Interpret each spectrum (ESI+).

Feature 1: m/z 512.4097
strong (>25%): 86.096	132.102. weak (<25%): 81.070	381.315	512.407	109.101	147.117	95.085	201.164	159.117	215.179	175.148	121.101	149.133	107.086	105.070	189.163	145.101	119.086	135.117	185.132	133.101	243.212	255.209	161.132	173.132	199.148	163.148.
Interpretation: The ion is C33H54NO3+. Likely class: Steroids and steroid derivatives. Retention time: 365 s.
Candidates for C33H57NO5 [M+H-2H2O]+, with the chance of each: CCC(C)C(NC(=O)C(C)CCCC(C)C1CCC2C3C(O)CC4CC(O)CCC4(C)C3CCC12C)C(=O)O (in silico) 0.07 | CC(C)CC(NC(=O)C(C)CCCC(C)C1CCC2C3C(O)CC4CC(O)CCC4(C)C3CCC12C)C(=O)O (in silico) 0.03 | other 0.90
Fragment ions: m/z 81.070 C6H9+ | m/z 86.096 C5H12N+ | m/z 95.085 C7H11+ | m/z 105.070 C8H9+ | m/z 107.086 C8H11+ | m/z 109.101 C8H13+ | m/z 119.086 C9H11+ | m/z 121.101 C9H13+ | m/z 132.102 C6H14NO2+ | m/z 133.101 C10H13+ | m/z 135.117 C10H15+ | m/z 145.101 C11H13+ | m/z 147.117 C11H15+ | m/z 149.133 C11H17+ | m/z 159.117 C12H15+ | m/z 161.132 C12H17+ | m/z 163.148 C12H19+ | m/z 173.132 C13H17+ | m/z 175.148 C13H19+ | m/z 185.132 C14H17+ | m/z 199.148 C15H19+ | m/z 201.164 C15H21+ | m/z 215.179 C16H23+ | m/z 243.212 C18H27+ | m/z 381.315 C27H41O+ | m/z 512.407 C33H54NO3+ (precursor)

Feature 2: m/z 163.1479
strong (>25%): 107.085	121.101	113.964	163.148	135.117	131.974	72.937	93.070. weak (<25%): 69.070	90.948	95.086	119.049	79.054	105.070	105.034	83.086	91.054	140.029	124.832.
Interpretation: The ion is C12H19+. Retention time: 372 s.
Fragment ions: m/z 69.070 C5H9+ (loss of C7H10) | m/z 79.054 C6H7+ (loss of C6H12) | m/z 83.086 C6H11+ (loss of C6H8) | m/z 91.054 C7H7+ (loss of C5H12) | m/z 93.070 C7H9+ (loss of C5H10) | m/z 95.086 C7H11+ (loss of C5H8) | m/z 105.070 C8H9+ (loss of C4H10) | m/z 107.085 C8H11+ (loss of C4H8) | m/z 121.101 C9H13+ (loss of C3H6) | m/z 135.117 C10H15+ (loss of C2H4) | m/z 163.148 C12H19+ (precursor)

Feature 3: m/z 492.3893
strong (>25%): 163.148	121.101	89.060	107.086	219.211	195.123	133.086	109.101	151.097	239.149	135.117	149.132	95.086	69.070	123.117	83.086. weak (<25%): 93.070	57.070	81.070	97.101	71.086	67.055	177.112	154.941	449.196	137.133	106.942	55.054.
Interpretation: Ion C26H54NO7+, likely [M+NH4]+ of C26H50O7; structure open. Retention time: 372 s.
Fragment ions: m/z 55.054 C4H7+ | m/z 57.070 C4H9+ | m/z 67.055 C5H7+ | m/z 69.070 C5H9+ | m/z 71.086 C5H11+ | m/z 81.070 C6H9+ | m/z 83.086 C6H11+ | m/z 93.070 C7H9+ | m/z 95.086 C7H11+ | m/z 97.101 C7H13+ | m/z 107.086 C8H11+ | m/z 109.101 C8H13+ | m/z 121.101 C9H13+ | m/z 123.117 C9H15+ | m/z 135.117 C10H15+ | m/z 137.133 C10H17+ | m/z 149.132 C11H17+ | m/z 151.097 C6H15O4+ | m/z 163.148 C12H19+ | m/z 195.123 C8H19O5+ | m/z 219.211 C16H27+ | m/z 239.149 C10H23O6+

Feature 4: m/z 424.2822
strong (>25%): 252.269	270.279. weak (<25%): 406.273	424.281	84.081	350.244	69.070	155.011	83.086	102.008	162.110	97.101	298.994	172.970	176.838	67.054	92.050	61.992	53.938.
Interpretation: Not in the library, but it fragments like LPE O-16:1 offset by -14.0157 = -CH2. Likely C20H42NO6P, observed as [M+H]+. Most simply one CH2 fewer (demethylated form or lower homolog), position undetermined. The scaffold is a hypothesis. Retention time: 365 s.
Fragment ions: m/z 67.054 C5H7+ | m/z 69.070 C5H9+ | m/z 83.086 C6H11+ | m/z 84.081 C5H10N+ | m/z 97.101 C7H13+ | m/z 155.011 C3H8O5P+ | m/z 252.269 C17H34N+ | m/z 270.279 C17H36NO+ | m/z 350.244 C17H37NO4P+ (loss of C3H6O2) | m/z 406.273 C20H41NO5P+ (loss of H2O) | m/z 424.281 C20H43NO6P+ (precursor)

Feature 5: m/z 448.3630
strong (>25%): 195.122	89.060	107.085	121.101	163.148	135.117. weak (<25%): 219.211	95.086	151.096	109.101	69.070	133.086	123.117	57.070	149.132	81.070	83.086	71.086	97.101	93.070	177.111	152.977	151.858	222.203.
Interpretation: Ion C24H50NO6+, likely [M+NH4]+ of C24H46O6; structure open. Retention time: 374 s.
Fragment ions: m/z 57.070 C4H9+ | m/z 69.070 C5H9+ | m/z 71.086 C5H11+ | m/z 81.070 C6H9+ | m/z 83.086 C6H11+ | m/z 93.070 C7H9+ | m/z 95.086 C7H11+ | m/z 97.101 C7H13+ | m/z 107.085 C8H11+ | m/z 109.101 C8H13+ | m/z 121.101 C9H13+ | m/z 123.117 C9H15+ | m/z 135.117 C10H15+ | m/z 149.132 C11H17+ | m/z 151.096 C6H15O4+ | m/z 163.148 C12H19+ | m/z 195.122 C8H19O5+ | m/z 219.211 C16H27+

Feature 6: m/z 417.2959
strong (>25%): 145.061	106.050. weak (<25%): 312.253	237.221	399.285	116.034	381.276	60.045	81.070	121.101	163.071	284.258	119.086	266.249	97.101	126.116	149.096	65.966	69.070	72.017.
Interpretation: Ion C21H41N2O6+, likely [M+H]+ of C21H40N2O6; structure open. Retention time: 364 s.
Candidates for C21H40N2O6 [M+H]+, with the chance of each: CCCCCCCCCCCCCC(O)CC(=O)NCC(=O)NC(CO)C(=O)O (in silico) 0.15 | CC(C)CCCCCCCCCCC(O)CC(=O)NCC(=O)NC(CO)C(=O)O (in silico) 0.06 | other 0.79
Fragment ions: m/z 60.045 C2H6NO+ | m/z 81.070 C6H9+ | m/z 106.050 C3H8NO3+ | m/z 116.034 C4H6NO3+ | m/z 119.086 C9H11+ | m/z 121.101 C9H13+ | m/z 145.061 C5H9N2O3+ | m/z 163.071 C5H11N2O4+ | m/z 237.221 C16H29O+ | m/z 266.249 C17H32NO+ | m/z 284.258 C17H34NO2+ | m/z 312.253 C18H34NO3+ | m/z 399.285 C21H39N2O5+ (loss of H2O)

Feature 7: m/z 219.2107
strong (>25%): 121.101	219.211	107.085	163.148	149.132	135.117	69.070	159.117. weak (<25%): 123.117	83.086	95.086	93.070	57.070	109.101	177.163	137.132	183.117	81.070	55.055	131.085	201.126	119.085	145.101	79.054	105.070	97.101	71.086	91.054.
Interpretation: The ion is C16H27+. Retention time: 370 s.
Fragment ions: m/z 55.055 C4H7+ | m/z 57.070 C4H9+ | m/z 69.070 C5H9+ | m/z 71.086 C5H11+ | m/z 79.054 C6H7+ | m/z 81.070 C6H9+ | m/z 83.086 C6H11+ | m/z 91.054 C7H7+ | m/z 93.070 C7H9+ | m/z 95.086 C7H11+ | m/z 97.101 C7H13+ | m/z 105.070 C8H9+ | m/z 107.085 C8H11+ | m/z 109.101 C8H13+ | m/z 119.085 C9H11+ | m/z 121.101 C9H13+ (loss of C7H14) | m/z 123.117 C9H15+ (loss of C7H12) | m/z 135.117 C10H15+ (loss of C6H12) | m/z 137.132 C10H17+ (loss of C6H10) | m/z 149.132 C11H17+ (loss of C5H10) | m/z 163.148 C12H19+ (loss of C4H8) | m/z 177.163 C13H21+ (loss of C3H6) | m/z 219.211 C16H27+ (precursor)

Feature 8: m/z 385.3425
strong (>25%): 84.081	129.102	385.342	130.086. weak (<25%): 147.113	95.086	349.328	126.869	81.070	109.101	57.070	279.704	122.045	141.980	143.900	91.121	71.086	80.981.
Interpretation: [M+H]+, C22H44N2O3, CCCCCCCCCCCCCCCC(=O)NC(CCCCN)C(=O)O, Lys-C16:0 [level 2] Alternative with the same formula: CCCCCCCCCCCCCCCC(=O)NCCCCC(N)C(=O)O. Retention time: 364 s.
Fragment ions: m/z 57.070 C4H9+ | m/z 71.086 C5H11+ | m/z 81.070 C6H9+ | m/z 84.081 C5H10N+ | m/z 95.086 C7H11+ | m/z 109.101 C8H13+ | m/z 129.102 C6H13N2O+ | m/z 130.086 C6H12NO2+ | m/z 147.113 C6H15N2O2+ | m/z 385.342 C22H45N2O3+ (precursor)

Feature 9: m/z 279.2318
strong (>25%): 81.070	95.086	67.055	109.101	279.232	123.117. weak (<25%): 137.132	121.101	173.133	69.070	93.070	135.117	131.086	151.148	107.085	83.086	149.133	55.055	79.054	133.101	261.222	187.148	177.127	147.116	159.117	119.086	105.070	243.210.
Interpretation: The ion is C18H31O2+. Likely class: Fatty Acyls. Retention time: 364 s.
Fragment ions: m/z 55.055 C4H7+ | m/z 67.055 C5H7+ | m/z 69.070 C5H9+ | m/z 79.054 C6H7+ | m/z 81.070 C6H9+ | m/z 83.086 C6H11+ | m/z 93.070 C7H9+ | m/z 95.086 C7H11+ | m/z 107.085 C8H11+ | m/z 109.101 C8H13+ | m/z 119.086 C9H11+ | m/z 121.101 C9H13+ | m/z 123.117 C9H15+ | m/z 131.086 C10H11+ | m/z 133.101 C10H13+ | m/z 135.117 C10H15+ | m/z 137.132 C10H17+ | m/z 147.116 C11H15+ | m/z 149.133 C11H17+ | m/z 151.148 C11H19+ | m/z 177.127 C12H17O+ | m/z 279.232 C18H31O2+ (precursor)

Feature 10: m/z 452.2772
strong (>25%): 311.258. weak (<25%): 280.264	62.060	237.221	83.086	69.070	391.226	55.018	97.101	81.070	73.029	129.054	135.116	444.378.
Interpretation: [M+H]+ of LPE 16:1, C21H42NO7P (rule-based lipid annotation). Double-bond position and branching are not determined. Retention time: 366 s.
Fragment ions: m/z 62.060 C2H8NO+ | m/z 69.070 C5H9+ | m/z 83.086 C6H11+ | m/z 237.221 C16H29O+ | m/z 280.264 C18H34NO+ | m/z 311.258 C19H35O3+

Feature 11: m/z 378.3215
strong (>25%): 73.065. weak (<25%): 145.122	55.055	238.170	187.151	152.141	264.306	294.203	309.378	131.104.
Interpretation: The ion is C20H44NO5+. Retention time: 365 s.
Candidates, with the chance of each: 1,6,11,16,21-pentaoxacyclopentacosane, C1CCOCCCCOCCCCOCCCCOCCCCOC1 as [M+NH4]+ 0.49 | 4-[4-[4-[4-(4-aminobutoxy)butoxy]butoxy]butoxy]butan-1-ol, NCCCCOCCCCOCCCCOCCCCOCCCCO as [M+H]+ 0.06 | other 0.45
Fragment ions: m/z 55.055 C4H7+ | m/z 73.065 C4H9O+ | m/z 145.122 C8H17O2+

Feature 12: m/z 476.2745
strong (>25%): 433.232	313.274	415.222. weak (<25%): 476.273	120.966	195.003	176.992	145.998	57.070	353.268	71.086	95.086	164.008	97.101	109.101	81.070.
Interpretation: LPE 16:0, C21H44NO7P, [M+Na]+ (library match). Retention time: 372 s.
Fragment ions: m/z 57.070 C4H9+ | m/z 71.086 C5H11+ | m/z 81.070 C6H9+ | m/z 95.086 C7H11+ | m/z 97.101 C7H13+ | m/z 109.101 C8H13+ | m/z 145.998 C2H6NNaO3P+ | m/z 164.008 C2H8NNaO4P+ | m/z 176.992 C3H7NaO5P+ | m/z 195.003 C3H9NaO6P+ | m/z 313.274 C19H37O3+ | m/z 415.222 C19H37NaO6P+ (loss of C2H7NO) | m/z 433.232 C19H39NaO7P+ (loss of C2H5N) | m/z 476.273 C21H44NNaO7P+ (precursor)

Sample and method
Source given for the study: environmental samples
Mass spectrometer: Q Exactive
Method: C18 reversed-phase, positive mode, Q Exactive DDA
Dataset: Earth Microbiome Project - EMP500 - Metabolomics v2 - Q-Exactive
